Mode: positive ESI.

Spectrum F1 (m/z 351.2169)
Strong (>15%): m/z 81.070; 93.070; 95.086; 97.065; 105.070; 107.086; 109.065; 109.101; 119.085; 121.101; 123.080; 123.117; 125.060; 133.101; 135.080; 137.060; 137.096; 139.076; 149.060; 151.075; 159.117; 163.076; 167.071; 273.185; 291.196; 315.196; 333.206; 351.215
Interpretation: The ion is C20H31O5+. Estimated probability 1.00. Observed at 531 s.
Peaks:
- m/z 81.070 C6H9+
- m/z 93.070 C7H9+
- m/z 95.086 C7H11+
- m/z 97.065 C6H9O+
- m/z 105.070 C8H9+
- m/z 107.086 C8H11+
- m/z 109.065 C7H9O+
- m/z 109.101 C8H13+
- m/z 119.085 C9H11+
- m/z 123.117 C9H15+
- m/z 125.060 C7H9O2+
- m/z 135.080 C9H11O+
- m/z 137.060 C8H9O2+
- m/z 139.076 C8H11O2+
- m/z 149.060 C9H9O2+
- m/z 151.075 C9H11O2+
- m/z 163.076 C10H11O2+
- m/z 167.071 C9H11O3+
- m/z 273.185 C18H25O2+
- m/z 291.196 C18H27O3+
- m/z 315.196 C20H27O3+
- m/z 333.206 C20H29O4+
- m/z 351.215 C20H31O5+ precursor

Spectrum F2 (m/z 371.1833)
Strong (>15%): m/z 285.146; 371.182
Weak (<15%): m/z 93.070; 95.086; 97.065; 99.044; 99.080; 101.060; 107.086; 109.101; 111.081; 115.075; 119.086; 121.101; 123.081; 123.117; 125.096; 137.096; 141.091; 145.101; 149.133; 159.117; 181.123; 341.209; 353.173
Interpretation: Ion C20H28NaO5+, likely [M+Na]+ of C20H28O5; structure open. Estimated probability 0.96. Observed at 531 s.
Peaks:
- m/z 95.086 C7H11+
- m/z 97.065 C6H9O+
- m/z 99.044 C5H7O2+
- m/z 101.060 C5H9O2+
- m/z 109.101 C8H13+
- m/z 141.091 C8H13O2+
- m/z 149.133 C11H17+
- m/z 285.146 C16H22NaO3+
- m/z 371.182 C20H28NaO5+ precursor

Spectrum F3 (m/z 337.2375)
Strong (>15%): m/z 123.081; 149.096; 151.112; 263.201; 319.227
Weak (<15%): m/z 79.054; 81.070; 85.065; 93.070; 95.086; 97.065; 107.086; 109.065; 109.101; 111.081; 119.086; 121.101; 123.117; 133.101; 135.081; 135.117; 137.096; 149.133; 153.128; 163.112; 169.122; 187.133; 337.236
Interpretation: The ion is C20H33O4+. Estimated probability 0.99. Observed at 536 s.
Peaks:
- m/z 79.054 C6H7+
- m/z 81.070 C6H9+
- m/z 85.065 C5H9O+
- m/z 93.070 C7H9+
- m/z 95.086 C7H11+
- m/z 97.065 C6H9O+
- m/z 107.086 C8H11+
- m/z 109.065 C7H9O+
- m/z 109.101 C8H13+
- m/z 111.081 C7H11O+
- m/z 119.086 C9H11+
- m/z 123.117 C9H15+
- m/z 135.081 C9H11O+
- m/z 135.117 C10H15+
- m/z 149.096 C10H13O+
- m/z 149.133 C11H17+
- m/z 151.112 C10H15O+
- m/z 153.128 C10H17O+
- m/z 163.112 C11H15O+
- m/z 187.133 C10H19O3+
- m/z 263.201 C17H27O2+
- m/z 319.227 C20H31O3+
- m/z 337.236 C20H33O4+ precursor

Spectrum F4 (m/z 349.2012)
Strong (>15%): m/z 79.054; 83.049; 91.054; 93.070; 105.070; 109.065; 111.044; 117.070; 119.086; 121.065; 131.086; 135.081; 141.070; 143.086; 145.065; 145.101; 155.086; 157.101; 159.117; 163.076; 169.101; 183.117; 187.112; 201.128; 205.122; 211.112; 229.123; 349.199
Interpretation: The ion is C20H29O5+. Estimated probability 1.00. Observed at 531 s.
Peaks:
- m/z 79.054 C6H7+
- m/z 83.049 C5H7O+
- m/z 91.054 C7H7+
- m/z 93.070 C7H9+
- m/z 105.070 C8H9+
- m/z 109.065 C7H9O+
- m/z 111.044 C6H7O2+
- m/z 117.070 C9H9+
- m/z 119.086 C9H11+
- m/z 121.065 C8H9O+
- m/z 131.086 C10H11+
- m/z 135.081 C9H11O+
- m/z 141.070 C11H9+
- m/z 143.086 C11H11+
- m/z 145.065 C10H9O+
- m/z 145.101 C11H13+
- m/z 155.086 C12H11+
- m/z 157.101 C12H13+
- m/z 163.076 C10H11O2+
- m/z 169.101 C13H13+
- m/z 183.117 C14H15+
- m/z 187.112 C13H15O+
- m/z 201.128 C14H17O+
- m/z 205.122 C13H17O2+
- m/z 229.123 C15H17O2+
- m/z 349.199 C20H29O5+ precursor

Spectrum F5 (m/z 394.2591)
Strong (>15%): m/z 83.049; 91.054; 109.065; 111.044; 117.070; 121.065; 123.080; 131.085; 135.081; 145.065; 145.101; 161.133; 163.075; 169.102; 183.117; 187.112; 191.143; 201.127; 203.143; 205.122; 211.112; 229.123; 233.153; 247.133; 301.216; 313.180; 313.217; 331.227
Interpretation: The ion is C22H36NO5+. Estimated probability 0.96. Observed at 532 s.
Peaks:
- m/z 83.049 C5H7O+
- m/z 91.054 C7H7+
- m/z 109.065 C7H9O+
- m/z 111.044 C6H7O2+
- m/z 117.070 C9H9+
- m/z 121.065 C8H9O+
- m/z 131.085 C10H11+
- m/z 135.081 C9H11O+
- m/z 145.065 C10H9O+
- m/z 145.101 C11H13+
- m/z 161.133 C12H17+
- m/z 163.075 C10H11O2+
- m/z 169.102 C13H13+
- m/z 183.117 C14H15+
- m/z 187.112 C13H15O+
- m/z 191.143 C13H19O+
- m/z 201.127 C14H17O+
- m/z 203.143 C14H19O+
- m/z 205.122 C13H17O2+
- m/z 211.112 C15H15O+
- m/z 233.153 C15H21O2+
- m/z 247.133 C15H19O3+
- m/z 301.216 C20H29O2+
- m/z 313.180 C20H25O3+
- m/z 313.217 C21H29O2+
- m/z 331.227 C21H31O3+

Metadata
Organism or sample type: Pseudo-nitzschia cuspidata
MS platform: Q Exactive
Method: Q Exactive
Treatment: jasmonic acid
Data set: 220420 PcuspJA EnvMetabOrbi
Tags: Ocean
Repository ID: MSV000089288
